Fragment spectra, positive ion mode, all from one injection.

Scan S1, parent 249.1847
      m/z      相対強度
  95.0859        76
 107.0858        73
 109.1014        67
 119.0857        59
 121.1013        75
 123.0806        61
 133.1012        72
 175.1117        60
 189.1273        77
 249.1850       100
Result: Ion formula C16H25O2+; adduct and structure open. Confidence 0.99. Retention 569 s.
Peak formulas, by exact mass: m/z 95.0859 C7H11+ | m/z 107.0858 C8H11+ | m/z 109.1014 C8H13+ | m/z 119.0857 C9H11+ | m/z 175.1117 C12H15O+ (loss of C4H10O) | m/z 189.1273 C13H17O+ (loss of C3H8O) | m/z 249.1850 C16H25O2+ precursor

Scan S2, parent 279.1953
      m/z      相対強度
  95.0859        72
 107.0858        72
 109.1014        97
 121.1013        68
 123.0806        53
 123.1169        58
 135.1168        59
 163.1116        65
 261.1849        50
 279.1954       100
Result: Ion formula C17H27O3+; adduct and structure open. Confidence 1.00. Retention 570 s.
Peak formulas, by exact mass: m/z 95.0859 C7H11+ | m/z 107.0858 C8H11+ | m/z 109.1014 C8H13+ | m/z 123.1169 C9H15+ | m/z 135.1168 C10H15+ | m/z 163.1116 C11H15O+ | m/z 261.1849 C17H25O2+ (loss of H2O) | m/z 279.1954 C17H27O3+ precursor

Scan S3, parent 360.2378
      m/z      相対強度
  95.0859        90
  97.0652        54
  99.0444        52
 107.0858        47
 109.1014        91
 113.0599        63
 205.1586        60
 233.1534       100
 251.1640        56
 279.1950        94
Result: Ion C18H34NO6+, likely [M+NH4]+ of C18H30O6; structure open. Confidence 0.97. Retention 571 s.
Peak formulas, by exact mass: m/z 95.0859 C7H11+ | m/z 97.0652 C6H9O+ | m/z 99.0444 C5H7O2+ | m/z 107.0858 C8H11+ | m/z 109.1014 C8H13+ | m/z 113.0599 C6H9O2+ | m/z 233.1534 C15H21O2+ | m/z 251.1640 C15H23O3+ | m/z 279.1950 C17H27O3+ (loss of CH7NO3)

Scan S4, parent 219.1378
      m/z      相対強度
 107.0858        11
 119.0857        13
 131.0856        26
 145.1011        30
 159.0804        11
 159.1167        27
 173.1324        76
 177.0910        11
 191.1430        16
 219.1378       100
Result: Ion formula C14H19O2+; adduct and structure open. Confidence 1.00. Retention 574 s.
Peak formulas, by exact mass: m/z 107.0858 C8H11+ | m/z 119.0857 C9H11+ | m/z 131.0856 C10H11+ (loss of C4H8O2) | m/z 145.1011 C11H13+ (loss of C3H6O2) | m/z 159.0804 C11H11O+ (loss of C3H8O) | m/z 159.1167 C12H15+ (loss of C2H4O2) | m/z 173.1324 C13H17+ (loss of CH2O2) | m/z 177.0910 C11H13O2+ (loss of C3H6) | m/z 191.1430 C13H19O+ (loss of CO) | m/z 219.1378 C14H19O2+ precursor

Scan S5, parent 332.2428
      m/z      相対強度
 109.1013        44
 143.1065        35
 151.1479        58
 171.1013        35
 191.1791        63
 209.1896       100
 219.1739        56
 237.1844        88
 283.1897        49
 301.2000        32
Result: Ion C17H34NO5+, likely [M+NH4]+ of C17H30O5; structure open. Confidence 0.98. Retention 575 s.
Peak formulas, by exact mass: m/z 109.1013 C8H13+ | m/z 143.1065 C8H15O2+ | m/z 151.1479 C11H19+ | m/z 171.1013 C9H15O3+ | m/z 191.1791 C14H23+ | m/z 209.1896 C14H25O+ | m/z 219.1739 C15H23O+ | m/z 237.1844 C15H25O2+ (loss of C2H9NO3) | m/z 283.1897 C16H27O4+ (loss of CH7NO)

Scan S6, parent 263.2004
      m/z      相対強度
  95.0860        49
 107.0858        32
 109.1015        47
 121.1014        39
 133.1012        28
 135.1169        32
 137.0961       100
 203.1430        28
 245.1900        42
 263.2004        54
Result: Ion formula C17H27O2+; adduct and structure open. Possibly formed in the source. Confidence 0.99. Retention 579 s.
Peak formulas, by exact mass: m/z 95.0860 C7H11+ | m/z 107.0858 C8H11+ | m/z 109.1015 C8H13+ | m/z 135.1169 C10H15+ | m/z 203.1430 C14H19O+ (loss of C3H8O) | m/z 245.1900 C17H25O+ (loss of H2O) | m/z 263.2004 C17H27O2+ precursor

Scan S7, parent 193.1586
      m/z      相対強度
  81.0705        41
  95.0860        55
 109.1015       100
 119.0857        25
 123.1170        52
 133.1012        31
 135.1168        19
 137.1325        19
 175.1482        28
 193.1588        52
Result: Ion formula C13H21O+; adduct and structure open. Confidence 1.00. Retention 581 s.
Peak formulas, by exact mass: m/z 81.0705 C6H9+ | m/z 95.0860 C7H11+ (loss of C6H10O) | m/z 109.1015 C8H13+ (loss of C5H8O) | m/z 119.0857 C9H11+ (loss of C4H10O) | m/z 123.1170 C9H15+ (loss of C4H6O) | m/z 135.1168 C10H15+ (loss of C3H6O) | m/z 137.1325 C10H17+ (loss of C3H4O) | m/z 175.1482 C13H19+ (loss of H2O) | m/z 193.1588 C13H21O+ precursor

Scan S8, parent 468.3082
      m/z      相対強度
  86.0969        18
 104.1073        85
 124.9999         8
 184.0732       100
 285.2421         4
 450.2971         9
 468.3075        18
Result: Fragments are those of a lysophosphatidylcholine. Mass fits LPC 14:0, C22H46NO7P, as [M+H]+. Retention 582 s.
Peak formulas, by exact mass: m/z 86.0969 C5H12N+ | m/z 104.1073 C5H14NO+ | m/z 124.9999 C2H6O4P+ | m/z 184.0732 C5H15NO4P+ | m/z 450.2971 C22H45NO6P+ (loss of H2O) | m/z 468.3075 C22H47NO7P+ precursor

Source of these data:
Source given for the study: environmental samples
Mass spectrometer: Q Exactive
Preparation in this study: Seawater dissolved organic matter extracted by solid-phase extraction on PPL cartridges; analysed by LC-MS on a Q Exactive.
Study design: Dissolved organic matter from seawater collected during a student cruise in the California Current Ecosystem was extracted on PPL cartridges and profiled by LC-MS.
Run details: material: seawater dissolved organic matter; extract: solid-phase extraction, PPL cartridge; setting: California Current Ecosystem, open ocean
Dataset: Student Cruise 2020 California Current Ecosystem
